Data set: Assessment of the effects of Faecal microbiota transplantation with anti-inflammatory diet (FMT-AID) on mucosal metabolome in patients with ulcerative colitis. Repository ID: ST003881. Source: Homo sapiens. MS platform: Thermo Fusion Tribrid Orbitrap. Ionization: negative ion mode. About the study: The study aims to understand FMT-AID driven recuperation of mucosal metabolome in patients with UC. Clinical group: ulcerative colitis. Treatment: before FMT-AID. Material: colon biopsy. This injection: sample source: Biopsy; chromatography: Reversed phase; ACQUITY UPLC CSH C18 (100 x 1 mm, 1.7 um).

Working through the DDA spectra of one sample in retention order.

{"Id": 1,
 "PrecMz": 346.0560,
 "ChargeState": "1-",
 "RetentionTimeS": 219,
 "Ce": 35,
 "peakList": [[78.9587, 10000, "O3P-"], [96.9693, 2520, "H2O4P-"], [134.0470, 1519, "C5H4N5-"], [135.0310, 1310, "C5H3N4O-"], [211.0010, 3098, "C5H8O7P-"], [346.0553, 568, "precursor"]]}
Result: 3'-AMP, Nc1ncnc2c1ncn2C1OC(CO)C(OP(=O)(O)O)C1O or a close isomer (C10H14N5O7P, [M-H]-). Likely class: Purine nucleotides. Estimated probability 0.94.
Structure candidates for C10H14N5O7P [M-H]-, most likely first: 2'-Adenylic acid, Nc1ncnc2c1ncn2C1OC(CO)C(O)C1OP(=O)(O)O (0.30); 3'-AMP, Nc1ncnc2c1ncn2C1OC(CO)C(OP(=O)(O)O)C1O (0.30); adenosine 5'-monophosphate, Nc1ncnc2c1ncn2C1OC(COP(=O)(O)O)C(O)C1O (0.05); Nc1ncnc2c1ncn2C1OC(CO)C2OP(O)(O)(O)OC21 (0.04); not listed (0.31)

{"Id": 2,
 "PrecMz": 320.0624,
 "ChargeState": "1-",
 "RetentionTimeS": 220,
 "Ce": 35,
 "peakList": [[86.0244, 574, "C3H4NO2-"], [110.0244, 10000, "C5H4NO2-"], [111.0085, 988, "C5H3O3-"], [128.0350, 2372, "C5H6NO3-"], [240.0511, 2134, "C10H10NO6- loss of CH4O4"]]}
Result: Likely formula C11H15NO10 ([M-H]-, ion C11H14NO10-). Likely class: Carboxylic acids and derivatives. Estimated probability 1.00.
Structure candidates for C11H15NO10 [M-H]-, most likely first: O=C(O)CCC(NC(=O)CC(O)(CC(=O)O)C(=O)O)C(=O)O (0.47); O=C(O)CCC(NC(=O)C(O)(CC(=O)O)CC(=O)O)C(=O)O (0.30); not listed (0.23)

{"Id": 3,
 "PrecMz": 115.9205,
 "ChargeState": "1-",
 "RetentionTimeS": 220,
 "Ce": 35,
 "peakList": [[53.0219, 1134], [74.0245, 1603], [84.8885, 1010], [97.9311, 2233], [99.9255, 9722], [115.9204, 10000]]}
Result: No confident match or formula.

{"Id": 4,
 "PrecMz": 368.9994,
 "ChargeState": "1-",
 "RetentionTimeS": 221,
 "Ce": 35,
 "peakList": [[78.9588, 5791, "O3P-"], [96.9693, 10000, "H2O4P-"], [135.0309, 544], [176.9357, 454], [271.0224, 699, "C7H12O9P- loss of H3PO4"], [320.0895, 404], [368.9986, 942, "precursor"]]}
Result: Likely formula C7H16O13P2 ([M-H]-, ion C7H15O13P2-). Likely class: Organooxygen compounds. Estimated probability 0.97.
Structure candidates for C7H16O13P2 [M-H]-, most likely first: sedoheptulose 1,7-bisphosphate, O=C(COP(=O)(O)O)C(O)C(O)C(O)C(O)COP(=O)(O)O (0.15); O=P(O)(O)OCC1OC(O)(COP(=O)(O)O)C(O)C(O)C1O (in silico) (0.09); O=C(CO)C(O)C(O)C(O)C(O)COP(=O)(O)OP(=O)(O)O (0.06); glycero-manno-heptose 1,7-bisphosphate, O=P(O)(O)OCC(O)C1OC(OP(=O)(O)O)C(O)C(O)C1O (0.04); not listed (0.66)

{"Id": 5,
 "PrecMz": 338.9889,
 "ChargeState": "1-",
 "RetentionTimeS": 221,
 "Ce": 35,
 "peakList": [[78.9587, 4258, "O3P-"], [96.9693, 10000, "H2O4P-"], [158.9250, 480], [176.9357, 436], [241.0117, 761, "C6H10O8P- loss of H3PO4"], [338.9885, 708, "precursor"]]}
Result: Likely formula C6H14O12P2 ([M-H]-, ion C6H13O12P2-). Estimated probability 0.99.
Structure candidates for C6H14O12P2 [M-H]-, most likely first: Fosfructose, O=P(O)(O)OCC1OC(O)(COP(=O)(O)O)C(O)C1O (0.30); 1,6-di-O-phosphono-fructose, O=C(COP(=O)(O)O)C(O)C(O)C(O)COP(=O)(O)O (0.14); Fructose 2,6-bisphosphate, O=P(O)(O)OCC1OC(CO)(OP(=O)(O)O)C(O)C1O (0.13); not listed (0.43)

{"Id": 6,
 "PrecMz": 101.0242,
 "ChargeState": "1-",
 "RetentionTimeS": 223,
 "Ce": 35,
 "peakList": [[57.0343, 10000, "C3H5O- loss of CO2"], [91.8797, 5142], [101.0242, 5898, "precursor"]]}
Result: Likely formula C4H6O3 ([M-H]-, ion C4H5O3-). Estimated probability 0.95.
Structure candidates for C4H6O3 [M-H]-, most likely first: Acetoacetic acid, CC(=O)CC(=O)O (0.16); 2-hydroxy-2-butenoic acid, CC=C(O)C(=O)O (0.11); Succinic acid semialdehyde, O=CCCC(=O)O (0.10); 3-hydroxy-2-methylprop-2-enoic acid, CC(=CO)C(=O)O (0.08); not listed (0.55)

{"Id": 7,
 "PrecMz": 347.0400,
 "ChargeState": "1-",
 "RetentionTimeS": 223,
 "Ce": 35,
 "peakList": [[78.9587, 10000, "O3P- metaphosphate"], [96.9693, 3630, "H2O4P- dihydrogen phosphate"], [135.0309, 1832, "C5H3N4O- (*n1cnc2c(=O)[nH]cnc21)"], [211.0011, 482, "C5H8O7P- (*C1OC(COP(=O)(O)O)C(O)C1O)"], [347.0396, 2106, "precursor"]]}
Result: Level 2: Inosine-5'-monophosphate | C10H13N4O8P | [M-H]- | O=c1[nH]cnc2c1ncn2C1OC(COP(=O)(O)O)C(O)C1O

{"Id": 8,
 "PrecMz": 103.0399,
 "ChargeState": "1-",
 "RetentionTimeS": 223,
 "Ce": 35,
 "peakList": [[57.0343, 897, "C3H5O- loss of CH2O2"], [59.0135, 10000, "C2H3O2- loss of C2H4O"], [68.0869, 491], [73.0292, 781, "C3H5O2- loss of CH2O"], [92.9321, 503], [103.0398, 1841, "precursor"]]}
Result: Composition C4H7O3-; not identified further. Estimated probability 1.00.

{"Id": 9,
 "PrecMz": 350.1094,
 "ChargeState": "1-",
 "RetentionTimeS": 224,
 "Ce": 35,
 "peakList": [[87.0085, 10000, "C3H3O3-"], [98.0609, 1672, "C5H8NO-"], [150.0418, 1094], [170.0457, 1238, "C7H8NO4-"], [282.0840, 495]]}
Result: Likely formula C13H21NO10 ([M-H]-, ion C13H20NO10-). Estimated probability 0.97.
Structure candidates for C13H21NO10 [M-H]-, most likely first: N-Acetyl-9-O-acetylneuraminic acid, CC(=O)NC1C(O)CC(O)(C(=O)O)OC1C(O)C(O)COC(C)=O (0.47); 7-O-Acetyl-N-acetylneuraminic acid, CC(=O)NC1C(O)CC(O)(C(=O)O)OC1C(OC(C)=O)C(O)CO (0.10); CC(=O)NC(C(O)CC(=O)C(=O)O)C(O)C(O)C(O)COC(C)=O (0.05); CC(=O)NC1C(O)CC(O)(C(=O)O)OC1C(O)C(CO)OC(C)=O (0.04); CC(=O)NC1C(OC(C)=O)CC(O)(C(=O)O)OC1C(O)C(O)CO (0.03); not listed (0.31)

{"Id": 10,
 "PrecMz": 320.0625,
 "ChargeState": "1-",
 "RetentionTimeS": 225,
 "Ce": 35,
 "peakList": [[86.0245, 707, "C3H4NO2-"], [110.0244, 10000, "C5H4NO2-"], [111.0085, 944, "C5H3O3-"], [128.0351, 2321, "C5H6NO3-"], [240.0512, 2072, "C10H10NO6- loss of CH4O4"]]}
Result: Likely formula C11H15NO10 ([M-H]-, ion C11H14NO10-). Estimated probability 1.00.
Structure candidates for C11H15NO10 [M-H]-, most likely first: O=C(O)CCC(NC(=O)CC(O)(CC(=O)O)C(=O)O)C(=O)O (0.47); O=C(O)CCC(NC(=O)C(O)(CC(=O)O)CC(=O)O)C(=O)O (0.30); not listed (0.23)

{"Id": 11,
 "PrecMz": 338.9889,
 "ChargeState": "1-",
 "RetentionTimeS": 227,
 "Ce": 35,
 "peakList": [[78.9587, 4363, "O3P-"], [96.9693, 10000, "H2O4P-"], [158.9251, 507], [241.0118, 708, "C6H10O8P- loss of H3PO4"], [338.9883, 771, "precursor"]]}
Result: Likely formula C6H14O12P2 ([M-H]-, ion C6H13O12P2-). Estimated probability 0.99.
Structure candidates for C6H14O12P2 [M-H]-, most likely first: Fosfructose, O=P(O)(O)OCC1OC(O)(COP(=O)(O)O)C(O)C1O (0.30); 1,6-di-O-phosphono-fructose, O=C(COP(=O)(O)O)C(O)C(O)C(O)COP(=O)(O)O (0.14); Fructose 2,6-bisphosphate, O=P(O)(O)OCC1OC(CO)(OP(=O)(O)O)C(O)C1O (0.13); not listed (0.43)

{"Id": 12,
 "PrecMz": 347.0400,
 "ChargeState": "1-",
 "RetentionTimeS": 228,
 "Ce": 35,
 "peakList": [[78.9587, 10000, "O3P- metaphosphate"], [96.9693, 3550, "H2O4P- dihydrogen phosphate"], [135.0309, 2076, "C5H3N4O- (*n1cnc2c(=O)[nH]cnc21)"], [211.0007, 532, "C5H8O7P- (*C1OC(COP(=O)(O)O)C(O)C1O)"], [347.0394, 2068, "precursor"]]}
Result: Level 2: Inosine-5'-monophosphate | C10H13N4O8P | [M-H]- | O=c1[nH]cnc2c1ncn2C1OC(COP(=O)(O)O)C(O)C1O
